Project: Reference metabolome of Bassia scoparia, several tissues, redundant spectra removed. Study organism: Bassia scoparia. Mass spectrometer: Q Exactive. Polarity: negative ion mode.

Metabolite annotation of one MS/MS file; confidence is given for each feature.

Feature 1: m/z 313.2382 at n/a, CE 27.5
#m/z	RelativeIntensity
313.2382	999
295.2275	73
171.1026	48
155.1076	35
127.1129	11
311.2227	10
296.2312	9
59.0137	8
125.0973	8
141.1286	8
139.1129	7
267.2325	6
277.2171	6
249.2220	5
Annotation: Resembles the [M-H]- spectrum of FA 18:2;O (m/z 295.2279); the precursor differs by +H2O. (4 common, 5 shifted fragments) Ion formula C18H33O4-. Treat the relationship as a lead only.
Annotated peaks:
  125.0973 C8H13O-
  127.1129 C8H15O-
  141.1286 C9H17O-
  155.1076 C9H15O2-
  171.1026 C9H15O3-
  277.2171 C18H29O2-
  295.2275 C18H31O3-
  313.2382 C18H33O4- (precursor)

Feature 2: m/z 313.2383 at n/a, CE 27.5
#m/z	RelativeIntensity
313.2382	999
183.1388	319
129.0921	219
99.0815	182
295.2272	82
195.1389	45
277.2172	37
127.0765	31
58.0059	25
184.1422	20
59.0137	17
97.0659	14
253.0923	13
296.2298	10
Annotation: C18H34O4, seen as [M-H]-: FA 18:1;O2.
Annotated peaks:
  99.0815 C6H11O-
  127.0765 C7H11O2-
  129.0921 C7H13O2-
  183.1388 C11H19O2-
  195.1389 C12H19O2-
  277.2172 C18H29O2-
  313.2382 C18H33O4- (precursor)

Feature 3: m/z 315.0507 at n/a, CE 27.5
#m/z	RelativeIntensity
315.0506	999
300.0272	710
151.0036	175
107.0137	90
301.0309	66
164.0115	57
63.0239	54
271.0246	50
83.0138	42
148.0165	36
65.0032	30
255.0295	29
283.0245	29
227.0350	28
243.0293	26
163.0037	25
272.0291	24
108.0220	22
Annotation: Neutral formula C16H12O7 ([M-H]-); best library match Isorhamnetin, SMILES COc1cc(-c2oc3cc(O)cc(O)c3c(=O)c2O)ccc1O. The spectrum does not separate it from Tamarixetin (COc1ccc(-c2oc3cc(O)cc(O)c3c(=O)c2O)cc1O).
Annotated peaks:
  63.0239 C5H3-
  65.0032 C4HO-
  83.0138 C4H3O2-
  227.0350 C13H7O4-
  300.0272 C15H8O7-•
  315.0506 C16H11O7- (precursor)

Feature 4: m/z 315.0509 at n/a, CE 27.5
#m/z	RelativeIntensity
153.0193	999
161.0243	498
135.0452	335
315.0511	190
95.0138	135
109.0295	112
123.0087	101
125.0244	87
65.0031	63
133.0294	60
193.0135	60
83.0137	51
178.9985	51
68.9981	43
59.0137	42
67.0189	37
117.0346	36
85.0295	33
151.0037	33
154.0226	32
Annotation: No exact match. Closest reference: 4H-1-Benzopyran-4-one, 2-(2,6-dihydroxyphenyl)-2,3-dihydro-5,7-dihydroxy-, (2S)-, O=C1CC(c2c(O)cccc2O)Oc2cc(O)cc(O)c21 ([M-H]- 287.0561), shifted by +27.9949 (+CO). 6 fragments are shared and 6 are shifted. So [M-H]- of C16H12O7. The scaffold is a hypothesis.
Annotated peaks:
  65.0031 C4HO-
  67.0189 C4H3O-
  68.9981 C3HO2-
  83.0137 C4H3O2-
  85.0295 C4H5O2-
  95.0138 C5H3O2-
  109.0295 C6H5O2-
  125.0244 C6H5O3-
  133.0294 C8H5O2-
  135.0452 C8H7O2-
  153.0193 C7H5O4-
  161.0243 C9H5O3-
  315.0511 C16H11O7- (precursor)

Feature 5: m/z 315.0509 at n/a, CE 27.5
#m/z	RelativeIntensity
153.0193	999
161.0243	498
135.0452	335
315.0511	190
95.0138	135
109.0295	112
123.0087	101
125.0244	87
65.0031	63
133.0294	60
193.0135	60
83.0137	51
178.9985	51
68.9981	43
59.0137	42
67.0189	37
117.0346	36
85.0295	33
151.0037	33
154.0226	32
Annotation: Level 3: related to the [M-H]- ion of 4H-1-Benzopyran-4-one, 2-(2,6-dihydroxyphenyl)-2,3-dihydro-5,7-dihydroxy-, (2S)-, O=C1CC(c2c(O)cccc2O)Oc2cc(O)cc(O)c21, with +CO (+27.9949 Da). 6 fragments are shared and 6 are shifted. Likely C16H12O7, observed as [M-H]-. The link is tentative.
Annotated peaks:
  65.0031 C4HO-
  67.0189 C4H3O-
  68.9981 C3HO2-
  83.0137 C4H3O2-
  85.0295 C4H5O2-
  95.0138 C5H3O2-
  109.0295 C6H5O2-
  125.0244 C6H5O3-
  133.0294 C8H5O2-
  135.0452 C8H7O2-
  153.0193 C7H5O4-
  161.0243 C9H5O3-
  315.0511 C16H11O7- (precursor)

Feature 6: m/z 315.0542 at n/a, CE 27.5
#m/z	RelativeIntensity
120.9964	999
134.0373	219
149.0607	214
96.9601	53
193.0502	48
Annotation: Ion formula C13H15O7S-; adduct and structure open. Estimated probability 0.98.
Annotated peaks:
  96.9601 HO4S-
  120.9964 C3H5O3S-
  134.0373 C8H6O2-•
  149.0607 C9H9O2-
  193.0502 C10H9O4-

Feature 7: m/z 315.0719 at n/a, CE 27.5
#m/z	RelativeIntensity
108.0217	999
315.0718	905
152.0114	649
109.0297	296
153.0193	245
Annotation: C13H15O9-; most likely C13H16O9 as [M-H]-. No structure assigned. Estimated probability 1.00.
Possible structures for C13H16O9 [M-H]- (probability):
  gentisic acid 5-O-beta-glucoside, O=C(O)c1cc(OC2OC(CO)C(O)C(O)C2O)ccc1O: 0.15
  Protocatechuic acid 4-O-beta-glucoside, O=C(O)c1ccc(OC2OC(CO)C(O)C(O)C2O)c(O)c1: 0.04
  2,3-dihydroxybenzoic acid 3-O-glucoside, O=C(O)c1cccc(OC2OC(CO)C(O)C(O)C2O)c1O: 0.03
  2,5-dihydroxybenzoic acid 2-O-glucoside, O=C(O)c1cc(O)ccc1OC1OC(CO)C(O)C(O)C1O: 0.03
  something else: 0.75
Annotated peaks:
  108.0217 C6H4O2-•
  109.0297 C6H5O2-
  152.0114 C7H4O4-•
  153.0193 C7H5O4-
  315.0718 C13H15O9- (precursor)

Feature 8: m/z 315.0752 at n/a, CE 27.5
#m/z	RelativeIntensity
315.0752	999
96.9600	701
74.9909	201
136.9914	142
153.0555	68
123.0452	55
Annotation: C10H19O9S-; most likely C10H20O9S as [M-H]-. No structure assigned. Estimated probability 0.90.
Possible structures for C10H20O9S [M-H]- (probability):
  CC(C)COC1OC(CO)C(O)C(OS(=O)(=O)O)C1O: 0.09
  CCCCOC1OC(CO)C(O)C(OS(=O)(=O)O)C1O (in silico): 0.05
  CC(C)COC1OC(COS(=O)(=O)O)C(O)C(O)C1O: 0.03
  something else: 0.83
Annotated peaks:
  74.9909 C2H3OS-
  96.9600 HO4S-
  123.0452 C7H7O2-
  136.9914 C3H5O4S-
  153.0555 C8H9O3-
  315.0752 C10H19O9S- (precursor)

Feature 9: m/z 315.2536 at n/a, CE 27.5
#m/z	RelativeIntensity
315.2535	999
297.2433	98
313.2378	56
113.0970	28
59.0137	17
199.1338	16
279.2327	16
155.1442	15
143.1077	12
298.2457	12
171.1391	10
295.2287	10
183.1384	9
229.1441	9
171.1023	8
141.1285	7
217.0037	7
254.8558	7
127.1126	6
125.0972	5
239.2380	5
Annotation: Ion formula C18H35O4-; adduct and structure open. Estimated probability 1.00.
Annotated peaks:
  59.0137 C2H3O2-
  113.0970 C7H13O-
  125.0972 C8H13O-
  127.1126 C8H15O-
  141.1285 C9H17O-
  143.1077 C8H15O2-
  155.1442 C10H19O-
  171.1023 C9H15O3-
  171.1391 C10H19O2-
  199.1338 C11H19O3-
  229.1441 C12H21O4-
  239.2380 C16H31O-
  279.2327 C18H31O2-
  297.2433 C18H33O3-
  315.2535 C18H35O4- (precursor)

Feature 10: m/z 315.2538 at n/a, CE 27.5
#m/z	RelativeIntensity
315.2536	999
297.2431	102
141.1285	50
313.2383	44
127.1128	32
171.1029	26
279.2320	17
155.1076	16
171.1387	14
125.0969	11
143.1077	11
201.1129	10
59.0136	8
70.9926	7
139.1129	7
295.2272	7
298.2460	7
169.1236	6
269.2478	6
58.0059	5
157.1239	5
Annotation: Neutral formula C18H36O4 ([M-H]-); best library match 9,10-Dihydroxystearic acid, SMILES CCCCCCCCC(O)C(O)CCCCCCCC(=O)O. Lipid shorthand: FA 18:0;O2. Branching and double-bond position are not determined by this spectrum.
Annotated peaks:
  127.1128 C8H15O-
  141.1285 C9H17O-
  155.1076 C9H15O2-
  171.1029 C9H15O3-
  171.1387 C10H19O2-
  201.1129 C10H17O4-
  315.2536 C18H35O4- (precursor)

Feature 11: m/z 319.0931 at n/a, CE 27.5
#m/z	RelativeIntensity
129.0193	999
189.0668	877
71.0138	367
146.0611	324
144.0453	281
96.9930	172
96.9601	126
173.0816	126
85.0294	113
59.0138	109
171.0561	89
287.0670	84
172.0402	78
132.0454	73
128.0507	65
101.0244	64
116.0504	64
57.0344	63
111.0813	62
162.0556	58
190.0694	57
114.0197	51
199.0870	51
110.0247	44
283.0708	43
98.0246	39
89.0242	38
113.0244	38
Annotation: Ion formula C15H15N2O6-; adduct and structure open. Estimated probability 1.00.
Annotated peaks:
  57.0344 C3H5O-
  59.0138 C2H3O2-
  71.0138 C3H3O2-
  85.0294 C4H5O2-
  96.9930 C4HO3-
  101.0244 C4H5O3-
  110.0247 C5H4NO2-
  111.0813 C7H11O-
  114.0197 C4H4NO3-
  116.0504 C8H6N-
  128.0507 C9H6N-
  129.0193 C5H5O4-
  132.0454 C8H6NO-
  144.0453 C9H6NO-
  146.0611 C9H8NO-
  162.0556 C9H8NO2-
  171.0561 C10H7N2O-
  172.0402 C10H6NO2-
  189.0668 C10H9N2O2-
  287.0670 C14H11N2O5-

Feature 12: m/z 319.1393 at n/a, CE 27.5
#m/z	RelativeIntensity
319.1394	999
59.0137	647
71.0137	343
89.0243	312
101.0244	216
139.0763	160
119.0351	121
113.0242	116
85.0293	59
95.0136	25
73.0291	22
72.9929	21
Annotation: Ion formula C14H23O8-; adduct and structure open. Estimated probability 1.00.
Annotated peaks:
  59.0137 C2H3O2-
  71.0137 C3H3O2-
  85.0293 C4H5O2-
  89.0243 C3H5O3-
  101.0244 C4H5O3-
  113.0242 C5H5O3-
  119.0351 C4H7O4-
  139.0763 C8H11O2-
  319.1394 C14H23O8- (precursor)

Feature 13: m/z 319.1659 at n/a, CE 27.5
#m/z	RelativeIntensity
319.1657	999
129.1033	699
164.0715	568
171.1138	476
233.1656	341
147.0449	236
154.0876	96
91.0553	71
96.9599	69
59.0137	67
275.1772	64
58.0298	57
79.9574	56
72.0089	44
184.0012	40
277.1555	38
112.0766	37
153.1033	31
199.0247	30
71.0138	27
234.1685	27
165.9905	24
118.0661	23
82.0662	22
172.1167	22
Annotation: Ion formula C17H23N2O4-; adduct and structure open. Estimated probability 1.00.
Annotated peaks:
  58.0298 C2H4NO-
  59.0137 C2H3O2-
  72.0089 C2H2NO2-
  91.0553 C7H7-
  112.0766 C6H10NO-
  129.1033 C6H13N2O-
  147.0449 C9H7O2-
  153.1033 C8H13N2O-
  154.0876 C8H12NO2-
  164.0715 C9H10NO2-
  171.1138 C8H15N2O2-
  233.1656 C14H21N2O-
  275.1772 C16H23N2O2-
  277.1555 C15H21N2O3-
  319.1657 C17H23N2O4- (precursor)

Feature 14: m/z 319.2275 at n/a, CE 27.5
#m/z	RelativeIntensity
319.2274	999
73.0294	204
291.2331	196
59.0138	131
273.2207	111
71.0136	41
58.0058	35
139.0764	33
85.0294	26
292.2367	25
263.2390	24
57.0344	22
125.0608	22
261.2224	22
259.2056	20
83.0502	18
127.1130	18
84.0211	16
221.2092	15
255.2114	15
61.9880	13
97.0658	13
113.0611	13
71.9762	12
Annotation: Ion formula C20H31O3-; adduct and structure open. Estimated probability 1.00.
Annotated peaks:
  57.0344 C3H5O-
  59.0138 C2H3O2-
  71.0136 C3H3O2-
  73.0294 C3H5O2-
  83.0502 C5H7O-
  85.0294 C4H5O2-
  97.0658 C6H9O-
  113.0611 C6H9O2-
  125.0608 C7H9O2-
  127.1130 C8H15O-
  139.0764 C8H11O2-
  255.2114 C19H27-
  261.2224 C18H29O-
  263.2390 C18H31O-
  291.2331 C19H31O2-
  319.2274 C20H31O3- (precursor)

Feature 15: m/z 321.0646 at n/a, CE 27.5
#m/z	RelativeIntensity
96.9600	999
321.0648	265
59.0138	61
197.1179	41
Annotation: C12H17O8S-; most likely C12H18O8S as [M-H]-. No structure assigned. Estimated probability 0.99.
Annotated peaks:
  59.0138 C2H3O2-
  96.9600 HO4S-
  197.1179 C11H17O3-
  321.0648 C12H17O8S- (precursor)

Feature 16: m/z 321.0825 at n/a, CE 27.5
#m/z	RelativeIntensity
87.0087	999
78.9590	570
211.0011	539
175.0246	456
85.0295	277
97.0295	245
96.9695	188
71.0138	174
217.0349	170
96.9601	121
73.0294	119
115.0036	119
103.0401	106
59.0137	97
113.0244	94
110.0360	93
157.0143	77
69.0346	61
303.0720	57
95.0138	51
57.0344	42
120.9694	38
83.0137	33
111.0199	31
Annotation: C12H17O10-; most likely C12H18O10 as [M-H]-. No structure assigned. Estimated probability 0.95.
Possible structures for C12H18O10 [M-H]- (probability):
  Lepidimoic acid, CC1OC(O)C(OC2OC(C(=O)O)=CC(O)C2O)C(O)C1O: 0.18
  CC(O)C(O)C(O)C(C=O)OC1OC(C(=O)O)=CC(O)C1O: 0.06
  CC(O)C1OC(O)C(OC2OC(C(=O)O)=CC(O)C2O)C1O: 0.06
  O=C1OC(C(O)CO)C(O)=C1OC1OC(CO)C(O)CC1O: 0.03
  something else: 0.67
Annotated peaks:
  57.0344 C3H5O-
  59.0137 C2H3O2-
  69.0346 C4H5O-
  71.0138 C3H3O2-
  73.0294 C3H5O2-
  85.0295 C4H5O2-
  87.0087 C3H3O3-
  95.0138 C5H3O2-
  97.0295 C5H5O2-
  103.0401 C4H7O3-
  113.0244 C5H5O3-
  115.0036 C4H3O4-
  157.0143 C6H5O5-
  175.0246 C6H7O6-
  217.0349 C8H9O7-
  303.0720 C12H15O9-

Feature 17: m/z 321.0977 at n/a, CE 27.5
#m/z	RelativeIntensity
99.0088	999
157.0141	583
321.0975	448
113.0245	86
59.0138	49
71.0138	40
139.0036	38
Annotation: Tentative composition C16H17O7-. Estimated probability 0.55.
Possible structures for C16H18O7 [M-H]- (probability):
  O=C(CCCc1ccccc1)OCC(O)C1OC(=O)C(O)=C1O: 0.18
  CC1(COCc2ccccc2)OCC(C2OC(=O)C(O)=C2O)O1: 0.06
  something else: 0.76
Annotated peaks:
  59.0138 C2H3O2-
  71.0138 C3H3O2-
  99.0088 C4H3O3-
  113.0245 C5H5O3-
  157.0141 C6H5O5-
  321.0975 C16H17O7- (precursor)

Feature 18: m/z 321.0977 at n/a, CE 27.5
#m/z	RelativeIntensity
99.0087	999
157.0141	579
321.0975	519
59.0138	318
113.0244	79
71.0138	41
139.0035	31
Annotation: Tentative composition C16H17O7-. Estimated probability 0.55.
Possible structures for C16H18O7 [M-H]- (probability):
  O=C(CCCc1ccccc1)OCC(O)C1OC(=O)C(O)=C1O: 0.18
  CC1(COCc2ccccc2)OCC(C2OC(=O)C(O)=C2O)O1: 0.06
  something else: 0.76
Annotated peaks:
  59.0138 C2H3O2-
  71.0138 C3H3O2-
  99.0087 C4H3O3-
  113.0244 C5H5O3-
  157.0141 C6H5O5-
  321.0975 C16H17O7- (precursor)

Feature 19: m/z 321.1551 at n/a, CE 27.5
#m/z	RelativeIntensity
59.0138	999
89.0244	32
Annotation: C14H25O8-; most likely C14H26O8 as [M-H]-. No structure assigned. Estimated probability 0.72.
Annotated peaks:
  59.0138 C2H3O2-

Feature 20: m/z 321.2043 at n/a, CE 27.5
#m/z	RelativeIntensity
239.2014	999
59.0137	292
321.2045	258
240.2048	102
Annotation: Not annotated.

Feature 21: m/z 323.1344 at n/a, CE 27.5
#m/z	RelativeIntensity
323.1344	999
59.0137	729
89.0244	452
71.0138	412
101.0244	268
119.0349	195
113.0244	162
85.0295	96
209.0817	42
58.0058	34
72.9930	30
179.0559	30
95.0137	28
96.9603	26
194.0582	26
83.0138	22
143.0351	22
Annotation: Ion formula C13H23O9-; adduct and structure open. Estimated probability 1.00.
Annotated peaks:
  59.0137 C2H3O2-
  71.0138 C3H3O2-
  72.9930 C2HO3-
  85.0295 C4H5O2-
  89.0244 C3H5O3-
  101.0244 C4H5O3-
  113.0244 C5H5O3-
  119.0349 C4H7O4-
  179.0559 C6H11O6-
  209.0817 C11H13O4-
  323.1344 C13H23O9- (precursor)

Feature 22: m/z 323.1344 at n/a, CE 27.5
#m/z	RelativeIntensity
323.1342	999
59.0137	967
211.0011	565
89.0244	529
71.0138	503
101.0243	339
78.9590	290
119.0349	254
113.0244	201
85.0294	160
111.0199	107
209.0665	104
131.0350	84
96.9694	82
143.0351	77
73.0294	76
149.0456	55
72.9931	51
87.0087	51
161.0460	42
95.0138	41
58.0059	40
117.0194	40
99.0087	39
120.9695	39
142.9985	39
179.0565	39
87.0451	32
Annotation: C13H23O9-; most likely C13H24O9 as [M-H]-. No structure assigned. Estimated probability 0.93.
Annotated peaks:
  59.0137 C2H3O2-
  71.0138 C3H3O2-
  72.9931 C2HO3-
  73.0294 C3H5O2-
  85.0294 C4H5O2-
  87.0087 C3H3O3-
  89.0244 C3H5O3-
  95.0138 C5H3O2-
  99.0087 C4H3O3-
  101.0243 C4H5O3-
  113.0244 C5H5O3-
  117.0194 C4H5O4-
  119.0349 C4H7O4-
  131.0350 C5H7O4-
  142.9985 C5H3O5-
  143.0351 C6H7O4-
  149.0456 C5H9O5-
  161.0460 C6H9O5-
  179.0565 C6H11O6-
  209.0665 C7H13O7-
  323.1342 C13H23O9- (precursor)
